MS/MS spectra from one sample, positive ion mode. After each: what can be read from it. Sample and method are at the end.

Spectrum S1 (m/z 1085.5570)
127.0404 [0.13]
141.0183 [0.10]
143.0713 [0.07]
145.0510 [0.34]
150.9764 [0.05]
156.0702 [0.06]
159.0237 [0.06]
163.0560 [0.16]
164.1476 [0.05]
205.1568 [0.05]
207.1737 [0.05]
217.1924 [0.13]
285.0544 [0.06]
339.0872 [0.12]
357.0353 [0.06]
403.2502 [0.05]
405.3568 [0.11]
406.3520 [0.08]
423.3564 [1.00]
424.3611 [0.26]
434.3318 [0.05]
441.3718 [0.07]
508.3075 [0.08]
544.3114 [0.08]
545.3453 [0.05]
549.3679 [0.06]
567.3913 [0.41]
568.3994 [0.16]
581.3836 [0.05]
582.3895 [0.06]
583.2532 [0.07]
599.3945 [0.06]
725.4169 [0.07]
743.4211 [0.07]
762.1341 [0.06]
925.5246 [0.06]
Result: Unassigned. tR 5.7 min.

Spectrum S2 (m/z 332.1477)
105.0336 [1.00] C7H5O+ benzoyl
106.0386 [0.07]
149.0597 [0.91] C9H9O2+ (piece *CCOC(=O)c1ccccc1)
150.0642 [0.11]
Result: C18H18O5, seen as [M+NH4]+; assigned to Diethylene glycol dibenzoate, O=C(OCCOCCOC(=O)c1ccccc1)c1ccccc1. Class: Benzene and substituted derivatives. tR 6.4 min.
Ranked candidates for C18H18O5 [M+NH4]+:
- Diethylene glycol dibenzoate, O=C(OCCOCCOC(=O)c1ccccc1)c1ccccc1: 0.95
- something else: 0.05

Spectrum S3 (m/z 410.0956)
178.0489 [0.11] C9H8NO3+
229.0592 [0.04]
239.0445 [0.10] C13H7N2O3+
240.0548 [0.07]
262.0947 [0.05]
264.0749 [0.04]
273.0677 [0.07]
290.0923 [0.12]
292.0663 [0.06]
301.0576 [0.08]
302.0899 [0.09] C18H12N3O2+
303.0717 [0.04]
310.0812 [0.03]
318.0847 [0.10] C18H12N3O3+
319.0806 [0.05]
320.0645 [0.26] C17H10N3O4+
321.0727 [0.04]
329.0557 [0.07]
330.0841 [0.14] C19H12N3O3+
331.0695 [0.07] C19H11N2O4+
338.0749 [0.09] C17H12N3O5+
346.0789 [0.18] C19H12N3O4+
347.0649 [0.03]
348.0992 [0.03]
374.0752 [1.00] C20H12N3O5+
375.0757 [0.22]
392.0860 [0.51] C20H14N3O6+
393.0897 [0.15]
410.0969 [0.09] C20H16N3O7+ precursor
Result: Ion C20H16N3O7+, likely [M+H]+ of C20H15N3O7; structure open. tR 3.8 min.

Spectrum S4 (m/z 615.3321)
86.0973 [0.05]
139.0866 [0.03]
141.0996 [0.03]
157.0956 [0.39] C7H13N2O2+
167.0798 [0.63] C8H11N2O2+
168.0837 [0.04]
173.1277 [0.12] C8H17N2O2+
183.1104 [0.06]
185.0897 [1.00] C6H11N5O2+•
186.0931 [0.09]
201.1218 [0.81] C9H17N2O3+
202.1233 [0.13]
203.1369 [0.40]
229.1150 [0.22] C8H15N5O3+•
252.1700 [0.10] C13H22N3O2+
270.1774 [0.11] C11H22N6O2+•
280.1633 [0.57] C14H22N3O3+
281.1650 [0.06]
290.1690 [0.20] C12H24N3O5+
298.1723 [0.29]
299.1781 [0.06]
300.1543 [0.03]
316.1875 [0.03]
326.1688 [0.07] C15H24N3O5+
369.2105 [0.16]
387.2225 [0.98] C17H31N4O6+
388.2252 [0.20]
389.2300 [0.04]
395.1919 [0.17]
396.1912 [0.03]
413.2039 [0.10] C20H31NO8+•
508.2798 [0.07]
Result: Ion C27H47N6O10+, likely [M+H]+ of C27H46N6O10; structure open. tR 3.6 min.

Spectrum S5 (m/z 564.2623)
120.0809 [0.09] C8H10N+
181.0965 [0.05] C9H13N2O2+
185.0910 [0.03]
187.1068 [1.00] C8H15N2O3+
188.1081 [0.03]
189.1140 [0.03]
199.1022 [0.04] C4H15N4O5+
204.1026 [0.03]
231.1130 [0.17]
232.1184 [0.06]
249.1216 [0.38] C13H17N2O3+
259.1014 [0.06]
270.1387 [0.04]
277.1162 [0.09] C14H17N2O4+
285.1236 [0.04]
288.1537 [0.05] C12H22N3O5+
360.1551 [0.07]
Result: Ion C26H38N5O9+, likely [M+H]+ of C26H37N5O9; structure open. tR 3.1 min.
Ranked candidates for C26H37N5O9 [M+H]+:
- CC(NC(=O)C1CCCN1C(=O)C(NC(=O)C(Cc1ccccc1)NC(=O)C(N)CCC(=O)O)C(C)O)C(=O)O (in silico): 0.20
- something else: 0.80

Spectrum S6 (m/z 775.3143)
133.0812 [0.03]
299.1382 [0.13] C17H19N2O3+
300.1461 [0.05]
313.1501 [1.00]
314.1548 [0.15]
315.1532 [0.05]
453.2019 [0.03]
475.1654 [0.11] C18H27N4O11+
Result: Ion C40H47N4O12+, likely [M+H]+ of C40H46N4O12; structure open. Class: Tetrapyrroles and derivatives. tR 5.8 min.

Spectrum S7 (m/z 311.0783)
80.0453 [0.03]
91.0539 [0.04]
92.0517 [0.41] C3H10NS+
99.0537 [0.08]
108.0445 [0.72] C6H6NO+
109.0420 [0.07]
110.0582 [0.03]
113.0581 [0.03]
120.0564 [0.03]
124.0519 [0.03]
125.0590 [0.04] C7H9O2+
126.0656 [0.07] C5H8N3O+
128.0537 [0.05]
133.0651 [0.04]
139.0341 [0.03]
140.0428 [0.13]
141.0489 [0.04]
142.0616 [0.07]
154.0588 [0.24]
155.0656 [0.09]
156.0088 [0.21] C4H4N4OS+•
156.0763 [1.00] C6H10N3O2+ (piece *Nc1cc(OC)nc(OC)n1)
157.0766 [0.08]
172.0455 [0.03]
172.0720 [0.06]
173.0584 [0.22]
173.0821 [0.05]
174.0553 [0.03]
201.0741 [0.03]
218.0240 [0.04]
228.1176 [0.03]
229.0714 [0.06] C11H9N4O2+
230.0799 [0.12]
236.0280 [0.03]
245.0972 [0.12]
265.1004 [0.05]
Result: Sulfadimethoxine, C12H14N4O4S, [M+H]+, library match (level 2). SMILES COc1cc(NS(=O)(=O)c2ccc(N)cc2)nc(OC)n1. tR 4.3 min.

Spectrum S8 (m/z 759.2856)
102.0523 [0.05]
153.0927 [0.05]
165.0558 [0.06]
166.0555 [0.05]
188.0734 [0.05]
229.1145 [0.06]
238.0766 [0.05]
250.1218 [0.06] C17H16NO+
297.1199 [0.35] C14H19NO6+•
311.1784 [0.06]
395.2193 [0.05]
473.1622 [0.12]
475.2298 [0.05]
488.2614 [0.05]
509.2437 [0.05]
565.2371 [0.05] C27H37N2O11+
583.2499 [0.88]
584.2583 [0.43] C30H38N3O9+
585.2645 [0.12]
591.2559 [0.06]
626.0002 [0.06]
649.2497 [0.06]
741.2681 [0.19]
742.2634 [0.09]
759.2822 [1.00] C39H43N4O12+ precursor
Result: Ion C39H43N4O12+, likely [M+H]+ of C39H42N4O12; structure open. tR 5.0 min.

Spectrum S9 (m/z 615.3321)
86.0957 [0.05] C5H12N+
157.0964 [0.19] C7H13N2O2+
158.0970 [0.03]
167.0813 [0.57] C8H11N2O2+
173.1304 [0.17]
177.0554 [0.03]
183.1152 [0.03]
184.1095 [0.03]
185.0917 [0.99] C8H13N2O3+
186.0952 [0.06]
201.1224 [0.83] C9H17N2O3+
202.1221 [0.09] C13H16NO+
203.1376 [0.32] C9H19N2O3+
211.1091 [0.04]
229.1197 [0.16] C13H15N3O+•
230.1206 [0.04]
252.1714 [0.11] C15H24O3+•
270.1830 [0.05] C18H24NO+
271.1850 [0.04]
280.1645 [0.51] C14H22N3O3+
281.1653 [0.09]
290.1674 [0.16]
298.1759 [0.30]
299.1773 [0.06]
300.1527 [0.06]
308.1628 [0.03]
326.1698 [0.08] C15H24N3O5+
369.2112 [0.11]
377.1836 [0.05]
385.2033 [0.03]
387.2210 [1.00]
388.2242 [0.21]
389.2326 [0.03]
395.1880 [0.15]
413.2029 [0.11]
508.2722 [0.07] C24H38N5O7+
Result: Ion C27H47N6O10+, likely [M+H]+ of C27H46N6O10; structure open. Class: Polypeptides. tR 3.6 min.

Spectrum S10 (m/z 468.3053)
104.1070 [0.17] C5H14NO+
124.9997 [0.09] C2H6O4P+
135.1226 [0.03]
184.0721 [1.00] C5H15NO4P+
185.0765 [0.11]
285.2397 [0.05] C17H33O3+
Result: LPC 14:0, C22H46NO7P, [M+H]+; lysophosphatidylcholine by its class-specific fragments. tR 6.1 min.

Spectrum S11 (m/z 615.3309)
117.1040 [0.05]
129.1013 [0.04] C6H13N2O+
141.0980 [0.08]
157.0960 [0.17] C7H13N2O2+
158.1047 [0.06]
167.0808 [0.19] C8H11N2O2+
173.1283 [0.12] C8H17N2O2+
185.0897 [0.77] C6H11N5O2+•
186.0934 [0.09]
187.1086 [0.05]
201.1215 [0.52] C9H17N2O3+
202.1236 [0.12]
203.1373 [0.24] C9H19N2O3+
204.1450 [0.05] C7H18N5O2+
207.0643 [0.08] C11H11O4+
227.1378 [0.05] C11H19N2O3+
229.1175 [0.12]
270.1779 [0.06]
280.1626 [0.37]
286.1686 [0.05]
290.1721 [0.11]
298.1702 [0.19] C9H24N5O6+
299.1740 [0.05]
300.1557 [0.06]
316.1833 [0.06]
326.1708 [0.06]
367.1689 [0.05]
369.2097 [0.14]
377.1830 [0.09]
387.2205 [1.00]
388.2225 [0.23]
389.2188 [0.07] C25H29N2O2+
394.2680 [0.05] C21H36N3O4+
395.1986 [0.11]
413.2013 [0.07] C18H29N4O7+
508.2717 [0.06]
Result: Ion C27H47N6O10+, likely [M+H]+ of C27H46N6O10; structure open. tR 3.5 min.

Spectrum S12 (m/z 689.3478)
195.1114 [0.05] C10H15N2O2+
199.1072 [0.04]
215.1378 [0.31] C10H19N2O3+
249.1208 [0.05]
277.1140 [0.04]
312.1895 [1.00] C15H26N3O4+
313.1936 [0.16]
413.2336 [0.07] C14H33N6O8+
Result: Ion C33H49N6O10+, likely [M+H]+ of C33H48N6O10; structure open. Class: Polypeptides. tR 3.6 min.
Ranked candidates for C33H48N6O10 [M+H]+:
- CC(C)C(NC(=O)C1CCCN1C(=O)C1CCCN1C(=O)C(NC(=O)C(Cc1ccccc1)NC(=O)C(N)CCC(=O)O)C(C)O)C(=O)O (in silico): 0.21
- something else: 0.79

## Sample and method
The study covers: Homo sapiens, Bacteria
Mass spectrometer: Orbitrap Fusion
Preparation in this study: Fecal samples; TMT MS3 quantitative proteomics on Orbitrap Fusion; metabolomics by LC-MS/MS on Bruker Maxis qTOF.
Study design: Fecal samples from patients with ulcerative colitis of varying endoscopic severity were profiled by metabolomics and TMT metaproteomics. The design compares severity groups (UC 1 to 5) based on clinical endoscopic scores.
Data set: UC Severity Multiomics MSV000082094
MassIVE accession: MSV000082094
